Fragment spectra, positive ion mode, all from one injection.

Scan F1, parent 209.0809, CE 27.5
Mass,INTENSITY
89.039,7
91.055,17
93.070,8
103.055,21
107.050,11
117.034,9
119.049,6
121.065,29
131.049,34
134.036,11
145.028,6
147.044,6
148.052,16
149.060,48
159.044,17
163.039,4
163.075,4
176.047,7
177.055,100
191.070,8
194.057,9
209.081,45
The ion is C11H13O4+. Confidence 1.00.
Peak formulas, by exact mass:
- 209.081 C11H13O4+ precursor
- 191.070 C11H11O3+ (loss of H2O)
- 177.055 C10H9O3+ (loss of CH4O)
- 163.075 C10H11O2+ (loss of CH2O2)
- 163.039 C9H7O3+ (loss of C2H6O)
- 159.044 C10H7O2+ (loss of CH6O2)
- 149.060 C9H9O2+ (loss of C2H4O2)
- 148.052 C9H8O2+•
- 147.044 C9H7O2+ (loss of C2H6O2)
- 145.028 C9H5O2+ (loss of C2H8O2)
- 134.036 C8H6O2+•
- 131.049 C9H7O+ (loss of C2H6O3)
- 121.065 C8H9O+ (loss of C3H4O3)
- 119.049 C8H7O+ (loss of C3H6O3)
- 117.034 C8H5O+ (loss of C3H8O3)
- 107.050 C7H7O+
- 103.055 C8H7+
- 93.070 C7H9+
- 91.055 C7H7+
- 89.039 C7H5+

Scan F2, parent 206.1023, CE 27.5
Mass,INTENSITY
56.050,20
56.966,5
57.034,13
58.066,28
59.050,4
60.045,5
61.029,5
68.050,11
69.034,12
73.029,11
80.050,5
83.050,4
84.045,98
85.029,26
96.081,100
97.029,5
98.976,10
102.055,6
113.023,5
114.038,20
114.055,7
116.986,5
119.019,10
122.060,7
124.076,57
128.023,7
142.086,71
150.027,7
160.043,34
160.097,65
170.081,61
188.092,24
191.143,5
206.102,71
Ion C8H16NO5+, likely [M+H]+ of C8H15NO5; structure open. Confidence 0.95.
Peak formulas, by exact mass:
- 206.102 C8H16NO5+ precursor
- 188.092 C8H14NO4+ (loss of H2O)
- 170.081 C8H12NO3+ (loss of 2 H2O)
- 160.097 C7H14NO3+ (loss of CH2O2)
- 142.086 C7H12NO2+ (loss of CH2O2 + H2O)
- 124.076 C7H10NO+ (loss of CH6O4)
- 122.060 C7H8NO+ (loss of CH8O4)
- 114.055 C5H8NO2+ (loss of C3H8O3)
- 113.023 C5H5O3+ (loss of C3H11NO2)
- 102.055 C4H8NO2+
- 97.029 C5H5O2+
- 96.081 C6H10N+
- 85.029 C4H5O2+
- 84.045 C4H6NO+
- 83.050 C5H7O+
- 80.050 C5H6N+
- 73.029 C3H5O2+
- 69.034 C4H5O+
- 68.050 C4H6N+
- 61.029 C2H5O2+
- 60.045 C2H6NO+
- 59.050 C3H7O+
- 58.066 C3H8N+
- 57.034 C3H5O+
- 56.050 C3H6N+

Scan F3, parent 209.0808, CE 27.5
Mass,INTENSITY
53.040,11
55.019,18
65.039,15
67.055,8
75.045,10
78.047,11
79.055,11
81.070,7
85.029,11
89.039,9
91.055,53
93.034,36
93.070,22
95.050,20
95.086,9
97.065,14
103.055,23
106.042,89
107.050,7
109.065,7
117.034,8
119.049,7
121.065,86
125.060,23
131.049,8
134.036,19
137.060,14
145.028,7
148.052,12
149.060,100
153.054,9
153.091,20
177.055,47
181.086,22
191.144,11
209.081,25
The ion is C11H13O4+. Confidence 1.00.
Peak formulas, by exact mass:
- 209.081 C11H13O4+ precursor
- 181.086 C10H13O3+ (loss of CO)
- 177.055 C10H9O3+ (loss of CH4O)
- 153.091 C9H13O2+ (loss of C2O2)
- 153.054 C8H9O3+ (loss of C3H4O)
- 149.060 C9H9O2+ (loss of C2H4O2)
- 148.052 C9H8O2+•
- 145.028 C9H5O2+ (loss of C2H8O2)
- 137.060 C8H9O2+ (loss of C3H4O2)
- 134.036 C8H6O2+•
- 131.049 C9H7O+ (loss of C2H6O3)
- 125.060 C7H9O2+ (loss of C4H4O2)
- 121.065 C8H9O+ (loss of C3H4O3)
- 119.049 C8H7O+ (loss of C3H6O3)
- 117.034 C8H5O+ (loss of C3H8O3)
- 109.065 C7H9O+
- 107.050 C7H7O+
- 106.042 C7H6O+•
- 103.055 C8H7+
- 97.065 C6H9O+
- 95.086 C7H11+
- 95.050 C6H7O+
- 93.070 C7H9+
- 93.034 C6H5O+
- 91.055 C7H7+
- 89.039 C7H5+
- 85.029 C4H5O2+
- 81.070 C6H9+
- 79.055 C6H7+
- 78.047 C6H6+•
- 75.045 C3H7O2+
- 67.055 C5H7+
- 65.039 C5H5+
- 55.019 C3H3O+
- 53.040 C4H5+

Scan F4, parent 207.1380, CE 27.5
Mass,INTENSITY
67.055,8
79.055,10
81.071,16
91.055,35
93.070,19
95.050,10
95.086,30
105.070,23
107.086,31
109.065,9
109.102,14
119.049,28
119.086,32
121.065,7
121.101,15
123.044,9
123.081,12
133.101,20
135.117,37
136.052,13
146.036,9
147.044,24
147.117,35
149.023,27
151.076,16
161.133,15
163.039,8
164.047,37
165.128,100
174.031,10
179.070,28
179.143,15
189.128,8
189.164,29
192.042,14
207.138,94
The ion is C13H19O2+. Confidence 0.97.
Peak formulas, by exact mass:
- 207.138 C13H19O2+ precursor
- 189.128 C13H17O+ (loss of H2O)
- 179.143 C12H19O+ (loss of CO)
- 165.128 C11H17O+ (loss of C2H2O)
- 161.133 C12H17+ (loss of CH2O2)
- 151.076 C9H11O2+ (loss of C4H8)
- 147.117 C11H15+ (loss of C2H4O2)
- 136.052 C8H8O2+•
- 135.117 C10H15+ (loss of C3H4O2)
- 133.101 C10H13+ (loss of C3H6O2)
- 123.081 C8H11O+ (loss of C5H8O)
- 123.044 C7H7O2+ (loss of C6H12)
- 121.101 C9H13+ (loss of C4H6O2)
- 121.065 C8H9O+ (loss of C5H10O)
- 119.086 C9H11+ (loss of C4H8O2)
- 119.049 C8H7O+ (loss of C5H12O)
- 109.102 C8H13+ (loss of C5H6O2)
- 109.065 C7H9O+ (loss of C6H10O)
- 107.086 C8H11+
- 105.070 C8H9+
- 95.086 C7H11+
- 95.050 C6H7O+
- 93.070 C7H9+
- 91.055 C7H7+
- 81.071 C6H9+
- 79.055 C6H7+
- 67.055 C5H7+

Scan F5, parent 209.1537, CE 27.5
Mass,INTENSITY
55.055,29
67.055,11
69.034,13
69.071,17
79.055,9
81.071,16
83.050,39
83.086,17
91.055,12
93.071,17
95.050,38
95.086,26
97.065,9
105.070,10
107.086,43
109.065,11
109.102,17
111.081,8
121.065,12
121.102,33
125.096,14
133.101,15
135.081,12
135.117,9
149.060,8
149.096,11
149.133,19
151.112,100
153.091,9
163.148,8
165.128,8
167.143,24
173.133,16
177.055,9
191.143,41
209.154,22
The ion is C13H21O2+. Confidence 1.00.
Peak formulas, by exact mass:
- 209.154 C13H21O2+ precursor
- 191.143 C13H19O+ (loss of H2O)
- 173.133 C13H17+ (loss of 2 H2O)
- 167.143 C11H19O+ (loss of C2H2O)
- 165.128 C11H17O+ (loss of C2H4O)
- 163.148 C12H19+ (loss of CH2O2)
- 153.091 C9H13O2+ (loss of C4H8)
- 151.112 C10H15O+ (loss of C3H6O)
- 149.133 C11H17+ (loss of C2H4O2)
- 149.096 C10H13O+ (loss of C3H8O)
- 135.117 C10H15+ (loss of C3H6O2)
- 135.081 C9H11O+ (loss of C4H10O)
- 133.101 C10H13+ (loss of C3H8O2)
- 125.096 C8H13O+ (loss of C5H8O)
- 121.102 C9H13+ (loss of C4H8O2)
- 121.065 C8H9O+ (loss of C5H12O)
- 111.081 C7H11O+ (loss of C6H10O)
- 109.102 C8H13+
- 109.065 C7H9O+
- 107.086 C8H11+
- 105.070 C8H9+
- 97.065 C6H9O+
- 95.086 C7H11+
- 95.050 C6H7O+
- 93.071 C7H9+
- 91.055 C7H7+
- 83.086 C6H11+
- 83.050 C5H7O+
- 81.071 C6H9+
- 79.055 C6H7+
- 69.071 C5H9+
- 69.034 C4H5O+
- 67.055 C5H7+
- 55.055 C4H7+

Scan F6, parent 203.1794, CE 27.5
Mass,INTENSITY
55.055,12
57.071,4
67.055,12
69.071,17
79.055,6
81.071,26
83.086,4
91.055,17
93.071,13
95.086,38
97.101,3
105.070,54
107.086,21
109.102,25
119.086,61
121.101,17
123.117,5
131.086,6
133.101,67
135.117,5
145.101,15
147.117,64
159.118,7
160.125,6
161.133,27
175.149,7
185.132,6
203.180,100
The ion is C15H23+. Confidence 1.00.
Peak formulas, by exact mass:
- 203.180 C15H23+ precursor
- 175.149 C13H19+ (loss of C2H4)
- 161.133 C12H17+ (loss of C3H6)
- 159.118 C12H15+ (loss of C3H8)
- 147.117 C11H15+ (loss of C4H8)
- 145.101 C11H13+ (loss of C4H10)
- 135.117 C10H15+ (loss of C5H8)
- 133.101 C10H13+ (loss of C5H10)
- 131.086 C10H11+ (loss of C5H12)
- 123.117 C9H15+ (loss of C6H8)
- 121.101 C9H13+ (loss of C6H10)
- 119.086 C9H11+ (loss of C6H12)
- 109.102 C8H13+ (loss of C7H10)
- 107.086 C8H11+ (loss of C7H12)
- 105.070 C8H9+ (loss of C7H14)
- 97.101 C7H13+
- 95.086 C7H11+
- 93.071 C7H9+
- 91.055 C7H7+
- 83.086 C6H11+
- 81.071 C6H9+
- 79.055 C6H7+
- 69.071 C5H9+
- 67.055 C5H7+
- 57.071 C4H9+
- 55.055 C4H7+

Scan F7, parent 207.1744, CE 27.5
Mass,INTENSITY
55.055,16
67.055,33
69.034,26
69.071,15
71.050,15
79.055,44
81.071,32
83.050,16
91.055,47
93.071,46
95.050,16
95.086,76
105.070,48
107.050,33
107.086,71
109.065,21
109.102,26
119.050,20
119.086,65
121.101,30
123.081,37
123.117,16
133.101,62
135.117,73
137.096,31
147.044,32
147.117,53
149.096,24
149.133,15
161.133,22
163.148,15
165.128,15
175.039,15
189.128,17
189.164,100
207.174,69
The ion is C14H23O+. Confidence 1.00.
Peak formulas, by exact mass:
- 207.174 C14H23O+ precursor
- 189.164 C14H21+ (loss of H2O)
- 165.128 C11H17O+ (loss of C3H6)
- 163.148 C12H19+ (loss of C2H4O)
- 161.133 C12H17+ (loss of C2H6O)
- 149.133 C11H17+ (loss of C3H6O)
- 149.096 C10H13O+ (loss of C4H10)
- 147.117 C11H15+ (loss of C3H8O)
- 137.096 C9H13O+ (loss of C5H10)
- 135.117 C10H15+ (loss of C4H8O)
- 133.101 C10H13+ (loss of C4H10O)
- 123.117 C9H15+ (loss of C5H8O)
- 123.081 C8H11O+ (loss of C6H12)
- 121.101 C9H13+ (loss of C5H10O)
- 119.086 C9H11+ (loss of C5H12O)
- 109.102 C8H13+ (loss of C6H10O)
- 109.065 C7H9O+ (loss of C7H14)
- 107.086 C8H11+
- 107.050 C7H7O+
- 105.070 C8H9+
- 95.086 C7H11+
- 95.050 C6H7O+
- 93.071 C7H9+
- 91.055 C7H7+
- 83.050 C5H7O+
- 81.071 C6H9+
- 79.055 C6H7+
- 71.050 C4H7O+
- 69.071 C5H9+
- 69.034 C4H5O+
- 67.055 C5H7+
- 55.055 C4H7+

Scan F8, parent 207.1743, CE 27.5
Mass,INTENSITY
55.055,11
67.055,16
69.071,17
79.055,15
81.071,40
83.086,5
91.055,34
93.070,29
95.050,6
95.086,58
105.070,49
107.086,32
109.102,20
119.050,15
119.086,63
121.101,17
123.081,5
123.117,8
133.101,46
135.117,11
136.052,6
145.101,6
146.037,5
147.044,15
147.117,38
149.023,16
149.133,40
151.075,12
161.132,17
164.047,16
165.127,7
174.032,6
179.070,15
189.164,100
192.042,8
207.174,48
The ion is C14H23O+. Confidence 1.00.
Candidates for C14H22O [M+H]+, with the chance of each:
- alpha-Irone, CC(=O)C=CC1C(C)=CCC(C)C1(C)C, p=10%
- not listed, p=90%
Peak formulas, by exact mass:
- 207.174 C14H23O+ precursor
- 189.164 C14H21+ (loss of H2O)
- 165.127 C11H17O+ (loss of C3H6)
- 161.132 C12H17+ (loss of C2H6O)
- 149.133 C11H17+ (loss of C3H6O)
- 147.117 C11H15+ (loss of C3H8O)
- 145.101 C11H13+ (loss of C3H10O)
- 135.117 C10H15+ (loss of C4H8O)
- 133.101 C10H13+ (loss of C4H10O)
- 123.117 C9H15+ (loss of C5H8O)
- 123.081 C8H11O+ (loss of C6H12)
- 121.101 C9H13+ (loss of C5H10O)
- 119.086 C9H11+ (loss of C5H12O)
- 109.102 C8H13+ (loss of C6H10O)
- 107.086 C8H11+
- 105.070 C8H9+
- 95.086 C7H11+
- 95.050 C6H7O+
- 93.070 C7H9+
- 91.055 C7H7+
- 83.086 C6H11+
- 81.071 C6H9+
- 79.055 C6H7+
- 69.071 C5H9+
- 67.055 C5H7+
- 55.055 C4H7+

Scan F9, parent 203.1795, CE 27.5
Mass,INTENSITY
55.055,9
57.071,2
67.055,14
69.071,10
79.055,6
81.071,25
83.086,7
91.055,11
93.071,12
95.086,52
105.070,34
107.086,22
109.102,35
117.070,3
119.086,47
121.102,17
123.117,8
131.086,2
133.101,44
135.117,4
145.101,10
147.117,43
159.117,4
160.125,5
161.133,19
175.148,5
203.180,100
The ion is C15H23+. Confidence 1.00.
Peak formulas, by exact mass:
- 203.180 C15H23+ precursor
- 175.148 C13H19+ (loss of C2H4)
- 161.133 C12H17+ (loss of C3H6)
- 159.117 C12H15+ (loss of C3H8)
- 147.117 C11H15+ (loss of C4H8)
- 145.101 C11H13+ (loss of C4H10)
- 135.117 C10H15+ (loss of C5H8)
- 133.101 C10H13+ (loss of C5H10)
- 131.086 C10H11+ (loss of C5H12)
- 123.117 C9H15+ (loss of C6H8)
- 121.102 C9H13+ (loss of C6H10)
- 119.086 C9H11+ (loss of C6H12)
- 117.070 C9H9+ (loss of C6H14)
- 109.102 C8H13+ (loss of C7H10)
- 107.086 C8H11+ (loss of C7H12)
- 105.070 C8H9+ (loss of C7H14)
- 95.086 C7H11+
- 93.071 C7H9+
- 91.055 C7H7+
- 83.086 C6H11+
- 81.071 C6H9+
- 79.055 C6H7+
- 69.071 C5H9+
- 67.055 C5H7+
- 57.071 C4H9+
- 55.055 C4H7+

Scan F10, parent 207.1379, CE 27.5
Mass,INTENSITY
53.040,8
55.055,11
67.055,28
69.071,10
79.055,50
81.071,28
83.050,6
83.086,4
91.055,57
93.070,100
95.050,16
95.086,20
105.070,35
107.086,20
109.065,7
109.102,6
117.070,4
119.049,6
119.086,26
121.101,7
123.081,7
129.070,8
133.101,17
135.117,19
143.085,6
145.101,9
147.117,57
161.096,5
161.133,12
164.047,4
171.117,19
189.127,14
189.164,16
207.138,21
The ion is C13H19O2+. Confidence 1.00.
Peak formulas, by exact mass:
- 207.138 C13H19O2+ precursor
- 189.127 C13H17O+ (loss of H2O)
- 171.117 C13H15+ (loss of 2 H2O)
- 161.133 C12H17+ (loss of CH2O2)
- 161.096 C11H13O+ (loss of C2H6O)
- 147.117 C11H15+ (loss of C2H4O2)
- 145.101 C11H13+ (loss of C2H6O2)
- 143.085 C11H11+ (loss of C2H8O2)
- 135.117 C10H15+ (loss of C3H4O2)
- 133.101 C10H13+ (loss of C3H6O2)
- 129.070 C10H9+ (loss of C3H10O2)
- 123.081 C8H11O+ (loss of C5H8O)
- 121.101 C9H13+ (loss of C4H6O2)
- 119.086 C9H11+ (loss of C4H8O2)
- 119.049 C8H7O+ (loss of C5H12O)
- 117.070 C9H9+ (loss of C4H10O2)
- 109.102 C8H13+ (loss of C5H6O2)
- 109.065 C7H9O+ (loss of C6H10O)
- 107.086 C8H11+
- 105.070 C8H9+
- 95.086 C7H11+
- 95.050 C6H7O+
- 93.070 C7H9+
- 91.055 C7H7+
- 83.086 C6H11+
- 83.050 C5H7O+
- 81.071 C6H9+
- 79.055 C6H7+
- 69.071 C5H9+
- 67.055 C5H7+
- 55.055 C4H7+
- 53.040 C4H5+

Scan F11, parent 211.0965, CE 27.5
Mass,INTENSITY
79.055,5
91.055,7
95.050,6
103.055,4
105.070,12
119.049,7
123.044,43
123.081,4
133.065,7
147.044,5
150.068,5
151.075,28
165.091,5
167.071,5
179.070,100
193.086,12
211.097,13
The ion is C11H15O4+. Confidence 1.00.
Peak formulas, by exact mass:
- 211.097 C11H15O4+ precursor
- 193.086 C11H13O3+ (loss of H2O)
- 179.070 C10H11O3+ (loss of CH4O)
- 167.071 C9H11O3+ (loss of C2H4O)
- 165.091 C10H13O2+ (loss of CH2O2)
- 151.075 C9H11O2+ (loss of C2H4O2)
- 147.044 C9H7O2+ (loss of C2H8O2)
- 133.065 C9H9O+ (loss of C2H6O3)
- 123.081 C8H11O+ (loss of C3H4O3)
- 123.044 C7H7O2+ (loss of C4H8O2)
- 119.049 C8H7O+ (loss of C3H8O3)
- 105.070 C8H9+
- 103.055 C8H7+
- 95.050 C6H7O+
- 91.055 C7H7+
- 79.055 C6H7+

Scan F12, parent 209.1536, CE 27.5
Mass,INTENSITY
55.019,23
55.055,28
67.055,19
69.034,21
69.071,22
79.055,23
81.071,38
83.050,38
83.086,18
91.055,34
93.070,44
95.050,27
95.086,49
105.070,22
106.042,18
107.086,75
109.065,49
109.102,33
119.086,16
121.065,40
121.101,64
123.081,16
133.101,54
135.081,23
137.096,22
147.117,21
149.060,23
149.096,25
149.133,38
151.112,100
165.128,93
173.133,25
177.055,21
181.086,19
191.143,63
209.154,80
The ion is C13H21O2+. Confidence 1.00.
Peak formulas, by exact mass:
- 209.154 C13H21O2+ precursor
- 191.143 C13H19O+ (loss of H2O)
- 173.133 C13H17+ (loss of 2 H2O)
- 165.128 C11H17O+ (loss of C2H4O)
- 151.112 C10H15O+ (loss of C3H6O)
- 149.133 C11H17+ (loss of C2H4O2)
- 149.096 C10H13O+ (loss of C3H8O)
- 147.117 C11H15+ (loss of C2H6O2)
- 137.096 C9H13O+ (loss of C4H8O)
- 135.081 C9H11O+ (loss of C4H10O)
- 133.101 C10H13+ (loss of C3H8O2)
- 123.081 C8H11O+ (loss of C5H10O)
- 121.101 C9H13+ (loss of C4H8O2)
- 121.065 C8H9O+ (loss of C5H12O)
- 119.086 C9H11+ (loss of C4H10O2)
- 109.102 C8H13+
- 109.065 C7H9O+
- 107.086 C8H11+
- 106.042 C7H6O+•
- 105.070 C8H9+
- 95.086 C7H11+
- 95.050 C6H7O+
- 93.070 C7H9+
- 91.055 C7H7+
- 83.086 C6H11+
- 83.050 C5H7O+
- 81.071 C6H9+
- 79.055 C6H7+
- 69.071 C5H9+
- 69.034 C4H5O+
- 67.055 C5H7+
- 55.055 C4H7+
- 55.019 C3H3O+

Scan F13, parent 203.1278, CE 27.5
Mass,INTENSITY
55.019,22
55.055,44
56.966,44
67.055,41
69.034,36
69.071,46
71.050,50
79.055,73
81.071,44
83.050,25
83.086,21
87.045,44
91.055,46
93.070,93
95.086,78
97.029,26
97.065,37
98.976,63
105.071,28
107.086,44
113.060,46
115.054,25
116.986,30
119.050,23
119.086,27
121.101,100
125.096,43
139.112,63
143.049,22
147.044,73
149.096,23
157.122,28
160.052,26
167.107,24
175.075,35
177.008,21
Ion C10H19O4+, likely [M+H]+ of C10H18O4; structure open. Confidence 0.91.
Peak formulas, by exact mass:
- 167.107 C10H15O2+ (loss of 2 H2O)
- 157.122 C9H17O2+ (loss of CH2O2)
- 149.096 C10H13O+ (loss of 3 H2O)
- 139.112 C9H15O+ (loss of CH2O2 + H2O)
- 125.096 C8H13O+ (loss of C2H6O3)
- 121.101 C9H13+ (loss of CH6O4)
- 119.086 C9H11+ (loss of CH8O4)
- 119.050 C8H7O+ (loss of C2H12O3)
- 115.054 C9H7+ (loss of CH12O4)
- 113.060 C6H9O2+ (loss of C4H10O2)
- 107.086 C8H11+ (loss of C2H8O4)
- 105.071 C8H9+ (loss of C2H10O4)
- 97.065 C6H9O+
- 97.029 C5H5O2+
- 95.086 C7H11+
- 93.070 C7H9+
- 91.055 C7H7+
- 87.045 C4H7O2+
- 83.086 C6H11+
- 83.050 C5H7O+
- 81.071 C6H9+
- 79.055 C6H7+
- 71.050 C4H7O+
- 69.071 C5H9+
- 69.034 C4H5O+
- 67.055 C5H7+
- 55.055 C4H7+
- 55.019 C3H3O+

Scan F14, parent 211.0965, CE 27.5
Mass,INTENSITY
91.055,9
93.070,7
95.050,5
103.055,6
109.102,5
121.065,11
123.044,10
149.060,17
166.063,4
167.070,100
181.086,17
Formula only (level 4): ion C11H15O4+; adduct uncertain.
Peak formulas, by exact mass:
- 181.086 C10H13O3+ (loss of CH2O)
- 167.070 C9H11O3+ (loss of C2H4O)
- 149.060 C9H9O2+ (loss of C2H6O2)
- 123.044 C7H7O2+ (loss of C4H8O2)
- 121.065 C8H9O+ (loss of C3H6O3)
- 109.102 C8H13+
- 103.055 C8H7+
- 95.050 C6H7O+
- 93.070 C7H9+
- 91.055 C7H7+

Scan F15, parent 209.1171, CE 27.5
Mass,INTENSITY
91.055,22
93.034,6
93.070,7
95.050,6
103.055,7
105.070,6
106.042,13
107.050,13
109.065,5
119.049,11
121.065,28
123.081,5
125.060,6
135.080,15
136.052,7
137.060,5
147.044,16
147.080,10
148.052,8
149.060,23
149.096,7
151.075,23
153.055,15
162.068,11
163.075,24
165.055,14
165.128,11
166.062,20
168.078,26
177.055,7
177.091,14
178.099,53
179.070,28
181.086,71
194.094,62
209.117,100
The ion is C12H17O3+. Confidence 1.00.
Peak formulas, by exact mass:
- 209.117 C12H17O3+ precursor
- 194.094 C11H14O3+•
- 181.086 C10H13O3+ (loss of C2H4)
- 179.070 C10H11O3+ (loss of C2H6)
- 178.099 C11H14O2+•
- 177.091 C11H13O2+ (loss of CH4O)
- 168.078 C9H12O3+•
- 166.062 C9H10O3+•
- 165.128 C11H17O+ (loss of CO2)
- 165.055 C9H9O3+ (loss of C3H8)
- 163.075 C10H11O2+ (loss of C2H6O)
- 162.068 C10H10O2+•
- 153.055 C8H9O3+ (loss of C4H8)
- 151.075 C9H11O2+ (loss of C3H6O)
- 149.096 C10H13O+ (loss of C2H4O2)
- 149.060 C9H9O2+ (loss of C3H8O)
- 148.052 C9H8O2+•
- 147.080 C10H11O+ (loss of C2H6O2)
- 147.044 C9H7O2+ (loss of C3H10O)
- 137.060 C8H9O2+ (loss of C4H8O)
- 135.080 C9H11O+ (loss of C3H6O2)
- 125.060 C7H9O2+ (loss of C5H8O)
- 123.081 C8H11O+ (loss of C4H6O2)
- 121.065 C8H9O+ (loss of C4H8O2)
- 119.049 C8H7O+ (loss of C4H10O2)
- 109.065 C7H9O+
- 107.050 C7H7O+
- 106.042 C7H6O+•
- 105.070 C8H9+
- 103.055 C8H7+
- 95.050 C6H7O+
- 93.070 C7H9+
- 93.034 C6H5O+
- 91.055 C7H7+

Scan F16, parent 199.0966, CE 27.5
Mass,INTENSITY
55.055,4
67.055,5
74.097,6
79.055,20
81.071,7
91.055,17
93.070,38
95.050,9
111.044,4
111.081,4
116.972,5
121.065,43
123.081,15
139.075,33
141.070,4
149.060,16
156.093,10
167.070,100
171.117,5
Ion C10H15O4+, likely [M+H]+ of C10H14O4; structure open. Confidence 0.97.
Peak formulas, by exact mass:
- 167.070 C9H11O3+ (loss of CH4O)
- 149.060 C9H9O2+ (loss of CH6O2)
- 139.075 C8H11O2+ (loss of C2H4O2)
- 123.081 C8H11O+ (loss of C2H4O3)
- 121.065 C8H9O+ (loss of C2H6O3)
- 111.081 C7H11O+ (loss of C3H4O3)
- 111.044 C6H7O2+ (loss of C4H8O2)
- 95.050 C6H7O+
- 93.070 C7H9+
- 91.055 C7H7+
- 81.071 C6H9+
- 79.055 C6H7+
- 67.055 C5H7+
- 55.055 C4H7+

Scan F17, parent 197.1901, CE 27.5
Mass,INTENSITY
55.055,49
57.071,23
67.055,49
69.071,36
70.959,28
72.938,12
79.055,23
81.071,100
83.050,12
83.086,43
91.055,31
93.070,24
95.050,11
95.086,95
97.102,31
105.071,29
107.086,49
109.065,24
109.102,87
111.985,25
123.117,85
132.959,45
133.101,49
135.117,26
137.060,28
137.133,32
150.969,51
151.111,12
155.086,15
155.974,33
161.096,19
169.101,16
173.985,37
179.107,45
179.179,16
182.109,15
Ion C13H25O+, likely [M+H]+ of C13H24O; structure open. Confidence 0.95.
Peak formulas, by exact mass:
- 179.179 C13H23+ (loss of H2O)
- 137.133 C10H17+ (loss of C3H8O)
- 135.117 C10H15+ (loss of C3H10O)
- 123.117 C9H15+ (loss of C4H10O)
- 109.102 C8H13+ (loss of C5H12O)
- 107.086 C8H11+ (loss of C5H14O)
- 97.102 C7H13+
- 95.086 C7H11+
- 93.070 C7H9+
- 83.086 C6H11+
- 83.050 C5H7O+
- 81.071 C6H9+
- 79.055 C6H7+
- 69.071 C5H9+
- 67.055 C5H7+
- 57.071 C4H9+
- 55.055 C4H7+

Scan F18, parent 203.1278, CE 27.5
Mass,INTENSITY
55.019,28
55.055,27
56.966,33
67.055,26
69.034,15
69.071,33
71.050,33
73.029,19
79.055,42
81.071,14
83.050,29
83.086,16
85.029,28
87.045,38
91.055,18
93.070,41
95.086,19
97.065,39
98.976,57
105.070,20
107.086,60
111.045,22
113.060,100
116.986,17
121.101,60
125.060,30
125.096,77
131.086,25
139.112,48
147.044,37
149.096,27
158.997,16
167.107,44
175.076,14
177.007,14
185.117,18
The ion is C10H19O4+. Confidence 1.00.
Peak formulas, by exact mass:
- 185.117 C10H17O3+ (loss of H2O)
- 167.107 C10H15O2+ (loss of 2 H2O)
- 149.096 C10H13O+ (loss of 3 H2O)
- 139.112 C9H15O+ (loss of CH2O2 + H2O)
- 131.086 C10H11+ (loss of H8O4)
- 125.096 C8H13O+ (loss of C2H6O3)
- 125.060 C7H9O2+ (loss of C3H10O2)
- 121.101 C9H13+ (loss of CH6O4)
- 113.060 C6H9O2+ (loss of C4H10O2)
- 111.045 C6H7O2+ (loss of C4H12O2)
- 107.086 C8H11+ (loss of C2H8O4)
- 105.070 C8H9+ (loss of C2H10O4)
- 97.065 C6H9O+
- 95.086 C7H11+
- 93.070 C7H9+
- 91.055 C7H7+
- 87.045 C4H7O2+
- 85.029 C4H5O2+
- 83.086 C6H11+
- 83.050 C5H7O+
- 81.071 C6H9+
- 79.055 C6H7+
- 73.029 C3H5O2+
- 71.050 C4H7O+
- 69.071 C5H9+
- 69.034 C4H5O+
- 67.055 C5H7+
- 55.055 C4H7+
- 55.019 C3H3O+

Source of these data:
Organism listed for the study: Ilex latifolia
Instrument: Q Exactive
Project: Reference metabolome of Ilex latifolia, several tissues, redundant spectra removed
